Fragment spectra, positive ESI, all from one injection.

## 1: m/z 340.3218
124.1123 4
290.2847 7 C20H36N+ loss of CH6O2
291.2687 17 C20H35O+ loss of CH7NO
292.2720 2
305.2846 2
308.2952 100 C20H38NO+ loss of CH4O
309.2986 15
322.3109 13 C21H40NO+ loss of H2O
323.3142 2
340.3216 18 precursor
Annotation: Ion C21H42NO2+, likely [M+H]+ of C21H41NO2; structure open. Estimated probability 0.85. tR 7.2 min.

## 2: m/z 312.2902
123.0806 3
124.1123 5 C8H14N+
181.0837 2
272.2011 4
276.2690 9 C19H34N+ loss of 2 H2O
277.2531 16 C19H33O+ loss of H2O + NH3
280.2641 5 C18H34NO+ loss of CH4O
294.2797 100 C19H36NO+ loss of H2O
295.2831 11
312.2902 56 precursor
Annotation: Ion C19H38NO2+, likely [M+H]+ of C19H37NO2; structure open. Estimated probability 0.80. tR 7.2 min.

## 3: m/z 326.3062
124.1124 5 C8H14N+
290.2845 8 C20H36N+ loss of 2 H2O
291.2687 15 C20H35O+ loss of H2O + NH3
294.2796 7 C19H36NO+ loss of CH4O
308.2953 100 C20H38NO+ loss of H2O
309.2986 13
326.3059 53 precursor
Annotation: Ion C20H40NO2+, likely [M+H]+ of C20H39NO2; structure open. Estimated probability 0.93. tR 7.3 min.
Possible structures for C20H39NO2 [M+H]+ (probability): 0.07 2-amino-1-hydroxyicos-11-en-3-one, CCCCCCCCC=CCCCCCCCC(=O)C(N)CO; 0.03 CCCCCCCCCCCC1CC(O)CC2(CCCCN2)O1 (in silico); 0.90 none of these

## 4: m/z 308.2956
109.1014 6 C8H13+
121.1014 4 C9H13+
123.0806 7 C8H11O+
124.1123 19 C8H14N+
137.0964 4 C9H13O+
267.1208 5
290.2846 15 C20H36N+ loss of H2O
291.2687 31 C20H35O+ loss of NH3
292.2721 5
308.2953 100 precursor
Annotation: Ion formula C20H38NO+; adduct and structure open. Estimated probability 1.00. tR 7.3 min.

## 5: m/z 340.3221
129.0549 7
290.2846 7 C20H36N+ loss of CH6O2
291.2688 17 C20H35O+ loss of CH7NO
304.3005 6 C21H38N+ loss of 2 H2O
305.2847 13 C21H37O+ loss of H2O + NH3
308.2953 100 C20H38NO+ loss of CH4O
309.2988 14
322.3111 74 C21H40NO+ loss of H2O
323.3145 11
340.3217 51 precursor
Annotation: Ion C21H42NO2+, likely [M+H]+ of C21H41NO2; structure open. Estimated probability 0.85. tR 7.3 min.

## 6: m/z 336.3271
100.0759 4 C5H10NO+
101.0600 5
115.0755 6
123.0807 9 C8H11O+
124.1123 14 C8H14N+
295.1157 14
318.3162 20 C22H40N+ loss of H2O
319.3001 37 C22H39O+ loss of NH3
320.3033 7
336.3266 100 precursor
Annotation: Tentative composition C22H42NO+. This ion alone may not settle the call. Estimated probability 0.65. tR 7.3 min.

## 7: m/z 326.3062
100.0758 2
123.0806 2
124.1123 4 C8H14N+
290.2847 8 C20H36N+ loss of 2 H2O
291.2687 15 C20H35O+ loss of H2O + NH3
294.2797 7 C19H36NO+ loss of CH4O
308.2595 2
308.2953 100 C20H38NO+ loss of H2O
309.2987 13
326.3059 52 precursor
Annotation: Ion C20H40NO2+, likely [M+H]+ of C20H39NO2; structure open. Estimated probability 0.93. tR 7.4 min.
Possible structures for C20H39NO2 [M+H]+ (probability): 0.07 2-amino-1-hydroxyicos-11-en-3-one, CCCCCCCCC=CCCCCCCCC(=O)C(N)CO; 0.03 CCCCCCCCCCCC1CC(O)CC2(CCCCN2)O1 (in silico); 0.90 none of these

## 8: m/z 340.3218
109.1014 4
110.0966 6 C7H12N+
291.2689 7 C20H35O+ loss of CH7NO
304.3003 6 C21H38N+ loss of 2 H2O
305.2848 9 C21H37O+ loss of H2O + NH3
308.2953 36 C20H38NO+ loss of CH4O
309.2985 6
322.3110 100 C21H40NO+ loss of H2O
323.3145 13
340.3216 58 precursor
Annotation: Ion C21H42NO2+, likely [M+H]+ of C21H41NO2; structure open. Estimated probability 0.83. tR 7.4 min.

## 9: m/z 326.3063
124.1123 5 C8H14N+
290.2847 8 C20H36N+ loss of 2 H2O
291.2688 18 C20H35O+ loss of H2O + NH3
292.2725 2
294.2798 7 C19H36NO+ loss of CH4O
308.2953 100 C20H38NO+ loss of H2O
309.2989 13
326.3059 50 precursor
Annotation: Ion C20H40NO2+, likely [M+H]+ of C20H39NO2; structure open. Estimated probability 0.93. tR 7.5 min.
Possible structures for C20H39NO2 [M+H]+ (probability): 0.07 2-amino-1-hydroxyicos-11-en-3-one, CCCCCCCCC=CCCCCCCCC(=O)C(N)CO; 0.03 CCCCCCCCCCCC1CC(O)CC2(CCCCN2)O1 (in silico); 0.90 none of these

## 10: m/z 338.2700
109.1014 26 C8H13+
123.0807 11 C8H11O+
135.1169 11 C10H15+
152.1073 69 C9H14NO+
168.1022 50 C9H14NO2+
170.1178 28 C9H16NO2+
209.0787 15
302.2481 18 C20H32NO+ loss of 2 H2O
320.2590 100 C20H34NO2+ loss of H2O
338.2695 81 precursor
Annotation: Ion C20H36NO3+, likely [M+H]+ of C20H35NO3; structure open. Estimated probability 0.75. tR 7.5 min.

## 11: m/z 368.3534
124.1123 4
332.3317 9 C23H42N+ loss of 2 H2O
333.3157 20 C23H41O+ loss of H2O + NH3
334.3190 2
350.3423 100 C23H44NO+ loss of H2O
351.3457 14
368.3529 47 precursor
Annotation: Ion C23H46NO2+, likely [M+H]+ of C23H45NO2; structure open. Estimated probability 0.80. tR 7.5 min.

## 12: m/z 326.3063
109.1013 3
123.0807 3
124.1123 5 C8H14N+
286.2169 3
290.2846 10 C20H36N+ loss of 2 H2O
291.2687 16 C20H35O+ loss of H2O + NH3
294.2794 7 C19H36NO+ loss of CH4O
308.2953 100 C20H38NO+ loss of H2O
309.2987 11
326.3059 49 precursor
Annotation: Ion C20H40NO2+, likely [M+H]+ of C20H39NO2; structure open. Estimated probability 0.93. tR 7.6 min.
Possible structures for C20H39NO2 [M+H]+ (probability): 0.07 2-amino-1-hydroxyicos-11-en-3-one, CCCCCCCCC=CCCCCCCCC(=O)C(N)CO; 0.03 CCCCCCCCCCCC1CC(O)CC2(CCCCN2)O1 (in silico); 0.90 none of these

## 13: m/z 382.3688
123.0417 3
123.0806 2
124.1123 5 C8H14N+
137.0575 3
346.3474 9 C24H44N+ loss of 2 H2O
347.3315 20 C24H43O+ loss of H2O + NH3
348.3348 4
364.3579 100 C24H46NO+ loss of H2O
365.3612 16
382.3684 44 precursor
Annotation: Ion C24H48NO2+, likely [M+H]+ of C24H47NO2; structure open. Estimated probability 0.77. tR 7.6 min.

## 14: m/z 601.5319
123.0419 1
123.0805 1 C8H11O+
217.1703 1
296.2589 1
431.3640 10 C25H52O3P+
432.3673 1
582.5086 1
583.5210 8 C36H72O3P+ loss of H2O
584.5265 2
601.5316 100 precursor
Annotation: C36H74O4P+ fits the precursor and fragments; [M+H]+ of C36H73O4P. Structure not assigned. tR 7.9 min.

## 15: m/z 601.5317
417.3473 1
431.3642 1 C25H52O3P+
445.3800 2 C26H54O3P+
581.5049 1
582.5090 3
583.5206 16 C36H72O3P+ loss of H2O
584.5242 3
601.5315 100 precursor
Annotation: Ion C36H74O4P+; neutral C36H73O4P, RDBE 1; structure open. tR 8.0 min.

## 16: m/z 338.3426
109.1014 40 C8H13+
111.1170 32 C8H15+
121.1014 34 C9H13+
123.1171 26 C9H15+
135.1170 49 C10H15+
149.1328 34 C11H17+
209.0790 36
303.3051 46 C22H39+ loss of H2O + NH3
321.3156 64 C22H41O+ loss of NH3
338.3421 100 precursor
Annotation: Tentative: FA 22:1 amide (C22H43NO, [M+H]+). Class: fatty acid amide. tR 8.4 min.

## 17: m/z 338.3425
109.1014 34 C8H13+
111.1170 29 C8H15+
114.0916 23 C6H12NO+
121.1014 27 C9H13+
135.1171 34 C10H15+
149.1329 32 C11H17+
209.0786 19
303.3052 59 C22H39+ loss of H2O + NH3
321.3157 55 C22H41O+ loss of NH3
338.3424 100 precursor
Annotation: Tentative: FA 22:1 amide (C22H43NO, [M+H]+). Class: fatty acid amide. tR 8.5 min.

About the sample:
Source: Streptomyces sp.
Mass spectrometer: Q Exactive
Extract: methanol
Time: 14 days
Method: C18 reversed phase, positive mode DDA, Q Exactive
Material: culture extract
Medium: ISP-2 agar
Study: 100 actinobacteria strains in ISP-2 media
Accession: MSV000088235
